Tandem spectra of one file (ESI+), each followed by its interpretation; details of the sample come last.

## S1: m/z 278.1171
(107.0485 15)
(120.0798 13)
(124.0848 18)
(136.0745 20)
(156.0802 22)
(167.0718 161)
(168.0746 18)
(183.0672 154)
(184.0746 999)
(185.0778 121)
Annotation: Ion C18H16NO2+; neutral C18H15NO2, RDBE 12; structure open. It comes off at 157 s.
Fragment ions: 184.0746 C12H10NO+ (loss of C6H6O); 183.0672 C12H9NO+•; 167.0718 C12H9N+•

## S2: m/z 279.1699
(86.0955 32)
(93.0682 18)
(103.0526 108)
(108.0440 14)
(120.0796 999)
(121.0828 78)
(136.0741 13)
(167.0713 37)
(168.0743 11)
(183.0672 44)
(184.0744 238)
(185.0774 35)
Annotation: [M+H]+ of C15H22N2O3: H-Ile-Phe, CCC(C)C(N)C(=O)NC(Cc1ccccc1)C(=O)O, or an isomer much like it. Likely class: Carboxylic acids and derivatives. Estimated probability 0.93. It comes off at 160 s.
Ranked candidates for C15H22N2O3 [M+H]+: H-Phe-Leu-OH, CC(C)CC(NC(=O)C(N)Cc1ccccc1)C(=O)O 13%; H-Ile-Phe, CCC(C)C(N)C(=O)NC(Cc1ccccc1)C(=O)O 4%; Phenylalanylisoleucine, CCC(C)C(NC(=O)C(N)Cc1ccccc1)C(=O)O 4%; not listed 79%
Fragment ions: 184.0744 C12H10NO+ (loss of C3H13NO2); 120.0796 C8H10N+ (loss of C7H13NO3); 103.0526 C8H7+ (loss of C7H16N2O3)

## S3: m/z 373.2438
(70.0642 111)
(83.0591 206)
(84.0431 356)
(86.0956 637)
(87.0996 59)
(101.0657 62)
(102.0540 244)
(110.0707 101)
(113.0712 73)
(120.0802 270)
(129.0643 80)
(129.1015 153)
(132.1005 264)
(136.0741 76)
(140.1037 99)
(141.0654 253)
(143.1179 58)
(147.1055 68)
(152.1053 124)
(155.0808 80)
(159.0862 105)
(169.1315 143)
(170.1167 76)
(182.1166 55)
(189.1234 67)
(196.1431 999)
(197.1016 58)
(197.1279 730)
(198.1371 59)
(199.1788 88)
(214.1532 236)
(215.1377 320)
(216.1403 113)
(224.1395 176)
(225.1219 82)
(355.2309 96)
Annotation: Ion C17H33N4O5+, likely [M+H]+ of C17H32N4O5; structure open. Estimated probability 0.96. It comes off at 175 s.
Fragment ions: 355.2309 C17H31N4O4+ (loss of H2O); 225.1219 C11H17N2O3+ (loss of C6H16N2O2); 224.1395 C13H20O3+•; 215.1377 C10H19N2O3+ (loss of C7H14N2O2); 214.1532 C10H20N3O2+ (loss of C7H13NO3); 199.1788 C11H23N2O+ (loss of C6H10N2O4); 197.1279 C10H17N2O2+ (loss of C7H16N2O3); 197.1016 C8H13N4O2+ (loss of C9H20O3); 196.1431 C10H18N3O+ (loss of C7H15NO4); 182.1166 C10H16NO2+ (loss of C7H17N3O3); 170.1167 C9H16NO2+; 169.1315 C9H17N2O+; 159.0862 C5H11N4O2+; 155.0808 C7H11N2O2+; 152.1053 C9H14NO+; 141.0654 C6H9N2O2+; 136.0741 C8H10NO+; 132.1005 C6H14NO2+; 129.1015 C6H13N2O+; 129.0643 C5H9N2O2+; 120.0802 C8H10N+; 110.0707 C5H8N3+; 102.0540 C4H8NO2+; 86.0956 C5H12N+; 84.0431 C4H6NO+; 83.0591 C4H7N2+; 70.0642 C4H8N+

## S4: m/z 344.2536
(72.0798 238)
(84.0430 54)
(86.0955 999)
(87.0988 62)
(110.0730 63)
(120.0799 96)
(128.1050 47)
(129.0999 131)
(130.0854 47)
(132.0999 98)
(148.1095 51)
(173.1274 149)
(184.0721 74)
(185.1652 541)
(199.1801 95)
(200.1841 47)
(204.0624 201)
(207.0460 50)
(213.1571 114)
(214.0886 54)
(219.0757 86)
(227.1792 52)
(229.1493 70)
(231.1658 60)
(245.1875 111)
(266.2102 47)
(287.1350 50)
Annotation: Ion C17H34N3O4+, likely [M+H]+ of C17H33N3O4; structure open. Likely class: Polypeptides. Estimated probability 0.93. It comes off at 190 s.
Fragment ions: 266.2102 C16H28NO2+ (loss of CH6N2O2); 245.1875 C15H23N3+•; 213.1571 C11H21N2O2+ (loss of C6H13NO2); 173.1274 C8H17N2O2+ (loss of C9H17NO2); 132.0999 C6H14NO2+; 130.0854 C6H12NO2+; 128.1050 C7H14NO+; 120.0799 C8H10N+; 86.0955 C5H12N+; 84.0430 C4H6NO+; 72.0798 C4H10N+

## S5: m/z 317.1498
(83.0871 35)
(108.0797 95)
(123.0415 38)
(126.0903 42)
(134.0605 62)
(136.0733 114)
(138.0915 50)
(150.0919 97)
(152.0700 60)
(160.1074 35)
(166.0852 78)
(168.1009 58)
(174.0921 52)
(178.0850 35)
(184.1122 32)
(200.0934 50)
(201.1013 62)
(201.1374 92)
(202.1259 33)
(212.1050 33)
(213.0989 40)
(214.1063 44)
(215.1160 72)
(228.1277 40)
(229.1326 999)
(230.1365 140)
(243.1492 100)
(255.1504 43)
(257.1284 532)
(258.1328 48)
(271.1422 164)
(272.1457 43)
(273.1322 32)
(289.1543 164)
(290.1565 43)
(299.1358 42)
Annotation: Ion C17H21N2O4+, likely [M+H]+ of C17H20N2O4; structure open. Estimated probability 0.94. It comes off at 238 s.
Fragment ions: 299.1358 C17H19N2O3+ (loss of H2O); 271.1422 C16H19N2O2+ (loss of CH2O2); 229.1326 C14H17N2O+ (loss of C3H4O3); 215.1160 C13H15N2O+ (loss of C4H6O3); 214.1063 C10H16NO4+ (loss of C7H5N); 201.1374 C13H17N2+ (loss of C4H4O4); 201.1013 C12H13N2O+ (loss of C5H8O3); 168.1009 C9H14NO2+ (loss of C8H7NO2); 166.0852 C9H12NO2+ (loss of C8H9NO2); 152.0700 C8H10NO2+ (loss of C9H11NO2); 126.0903 C7H12NO+ (loss of C10H9NO3); 108.0797 C7H10N+

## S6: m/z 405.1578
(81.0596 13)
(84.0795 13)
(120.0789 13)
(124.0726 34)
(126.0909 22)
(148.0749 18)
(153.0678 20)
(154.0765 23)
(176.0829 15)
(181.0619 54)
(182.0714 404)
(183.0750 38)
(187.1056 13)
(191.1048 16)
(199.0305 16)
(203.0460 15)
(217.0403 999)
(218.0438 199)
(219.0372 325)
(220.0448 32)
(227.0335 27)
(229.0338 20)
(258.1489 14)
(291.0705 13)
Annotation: Ion C21H26ClN2O4+, likely [M+H]+ of C21H25ClN2O4; structure open. Likely class: Benzene and substituted derivatives. Estimated probability 0.97. It comes off at 244 s.
Ranked candidates for C21H25ClN2O4 [M+H]+: O=C(O)COCCN1CCN(C(c2ccc(Cl)cc2)c2cccc(O)c2)CC1 (in silico) 14%; O=C(O)COCCN1CCN(C(c2ccccc2)c2ccc(Cl)c(O)c2)CC1 (in silico) 8%; not listed 78%
Fragment ions: 219.0372 C10H7N2O4+ (loss of C11H19Cl); 217.0403 C13H10ClO+ (loss of C8H16N2O3); 182.0714 C10H13ClN+; 181.0619 C7H14ClO3+

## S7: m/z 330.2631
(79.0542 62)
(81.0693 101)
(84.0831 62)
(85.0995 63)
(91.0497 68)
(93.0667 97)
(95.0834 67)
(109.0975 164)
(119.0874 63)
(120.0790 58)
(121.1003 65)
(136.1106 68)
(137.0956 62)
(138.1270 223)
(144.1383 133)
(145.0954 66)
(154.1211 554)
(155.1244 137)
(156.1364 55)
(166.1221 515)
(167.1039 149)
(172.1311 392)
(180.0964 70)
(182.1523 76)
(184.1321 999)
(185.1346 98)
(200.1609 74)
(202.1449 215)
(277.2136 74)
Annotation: Ion formula C18H36NO4+; adduct and structure open. Estimated probability 0.97. It comes off at 263 s.
Fragment ions: 277.2136 C18H29O2+ (loss of 2 H2O + NH3); 184.1321 C10H18NO2+ (loss of C8H18O2); 182.1523 C11H20NO+ (loss of C7H16O3); 172.1311 C9H18NO2+ (loss of C9H18O2); 166.1221 C10H16NO+ (loss of C8H20O3); 156.1364 C9H18NO+ (loss of C9H18O3); 154.1211 C9H16NO+ (loss of C9H20O3); 138.1270 C9H16N+ (loss of C9H20O4); 137.0956 C9H13O+ (loss of C9H23NO3); 136.1106 C9H14N+ (loss of C9H22O4); 121.1003 C9H13+; 120.0790 C8H10N+; 85.0995 C6H13+; 81.0693 C6H9+; 79.0542 C6H7+

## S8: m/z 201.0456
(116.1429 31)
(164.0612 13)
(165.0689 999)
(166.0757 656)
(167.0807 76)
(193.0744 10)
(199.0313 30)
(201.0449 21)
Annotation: Ion formula C13H10Cl+; adduct and structure open. Estimated probability 0.99. It comes off at 272 s.
Ranked candidates for C13H11ClO [M+H-H2O]+: 4-Chlorobenzhydrol, OC(c1ccccc1)c1ccc(Cl)cc1 41%; (2-chlorophenyl)(phenyl)methanol, OC(c1ccccc1)c1ccccc1Cl 22%; not listed 37%
Fragment ions: 201.0449 C13H10Cl+ (precursor); 166.0757 C13H10+•; 165.0689 C13H9+ (loss of HCl)

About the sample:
Organism or sample type: Homo sapiens
Mass spectrometer: maXis
Preparation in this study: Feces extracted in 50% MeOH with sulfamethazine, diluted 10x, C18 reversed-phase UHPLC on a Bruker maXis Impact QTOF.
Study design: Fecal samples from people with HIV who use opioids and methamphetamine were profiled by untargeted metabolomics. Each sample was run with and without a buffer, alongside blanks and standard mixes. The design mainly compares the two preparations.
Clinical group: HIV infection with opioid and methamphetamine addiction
Method: C18 RP-UHPLC, Bruker maXis Impact
Extract: 50% methanol
Treatment: no buffer
Material: feces
Project: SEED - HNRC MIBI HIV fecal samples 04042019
Tags: CMI, SEED, HIV, fecal, Human
